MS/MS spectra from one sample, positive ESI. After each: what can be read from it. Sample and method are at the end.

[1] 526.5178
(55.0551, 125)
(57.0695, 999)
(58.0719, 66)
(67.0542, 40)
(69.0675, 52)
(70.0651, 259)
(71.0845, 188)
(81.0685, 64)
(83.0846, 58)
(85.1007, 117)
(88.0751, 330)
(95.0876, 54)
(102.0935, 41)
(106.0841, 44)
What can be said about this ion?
Composition C33H68NO3+; not identified further. tR 3.5 min.
Fragment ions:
  85.1007 C6H13+
  83.0846 C6H11+
  81.0685 C6H9+
  71.0845 C5H11+
  67.0542 C5H7+
  57.0695 C4H9+
  55.0551 C4H7+

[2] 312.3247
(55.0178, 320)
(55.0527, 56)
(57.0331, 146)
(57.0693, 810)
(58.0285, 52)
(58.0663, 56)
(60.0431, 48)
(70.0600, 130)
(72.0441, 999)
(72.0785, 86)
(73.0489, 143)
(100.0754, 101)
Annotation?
C20H42NO+; most likely C20H41NO as [M+H]+. No structure assigned. tR 3.5 min.
Structure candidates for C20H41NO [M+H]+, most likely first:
  N,N-dimethyloctadecanamide, CCCCCCCCCCCCCCCCCC(=O)N(C)C: 0.43
  other: 0.57
Fragment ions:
  100.0754 C5H10NO+
  72.0441 C3H6NO+
  60.0431 C2H6NO+
  58.0663 C3H8N+
  58.0285 C2H4NO+
  57.0693 C4H9+
  57.0331 C3H5O+
  55.0527 C4H7+
  55.0178 C3H3O+

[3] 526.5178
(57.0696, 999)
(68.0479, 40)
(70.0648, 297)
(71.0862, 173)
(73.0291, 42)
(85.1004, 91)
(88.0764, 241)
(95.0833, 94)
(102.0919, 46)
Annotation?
Composition C33H68NO3+; not identified further. tR 3.5 min.
Fragment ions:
  85.1004 C6H13+
  73.0291 C3H5O2+
  71.0862 C5H11+
  57.0696 C4H9+

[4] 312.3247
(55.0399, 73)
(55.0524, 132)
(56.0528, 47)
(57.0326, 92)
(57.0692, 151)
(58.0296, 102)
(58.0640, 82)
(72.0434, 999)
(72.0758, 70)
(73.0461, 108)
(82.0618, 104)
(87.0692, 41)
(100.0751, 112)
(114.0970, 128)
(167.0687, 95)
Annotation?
C20H42NO+; most likely C20H41NO as [M+H]+. No structure assigned. tR 3.5 min.
Fragment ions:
  100.0751 C5H10NO+
  72.0434 C3H6NO+
  58.0640 C3H8N+
  58.0296 C2H4NO+
  57.0692 C4H9+
  57.0326 C3H5O+

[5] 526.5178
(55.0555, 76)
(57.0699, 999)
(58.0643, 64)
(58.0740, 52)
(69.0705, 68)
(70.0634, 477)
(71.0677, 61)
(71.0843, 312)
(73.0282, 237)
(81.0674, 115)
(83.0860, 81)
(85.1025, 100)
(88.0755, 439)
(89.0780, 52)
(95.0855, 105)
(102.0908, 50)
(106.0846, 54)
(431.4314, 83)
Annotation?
Composition C33H68NO3+; not identified further. tR 3.5 min.
Fragment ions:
  95.0855 C7H11+
  85.1025 C6H13+
  83.0860 C6H11+
  73.0282 C3H5O2+
  71.0843 C5H11+
  69.0705 C5H9+
  57.0699 C4H9+
  55.0555 C4H7+

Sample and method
Organism: Antarctic bacteria
Acquired on: Agilent QTOF
Sample metadata: medium: CGA; treatment: lipopolysaccharide (LPS)
Study: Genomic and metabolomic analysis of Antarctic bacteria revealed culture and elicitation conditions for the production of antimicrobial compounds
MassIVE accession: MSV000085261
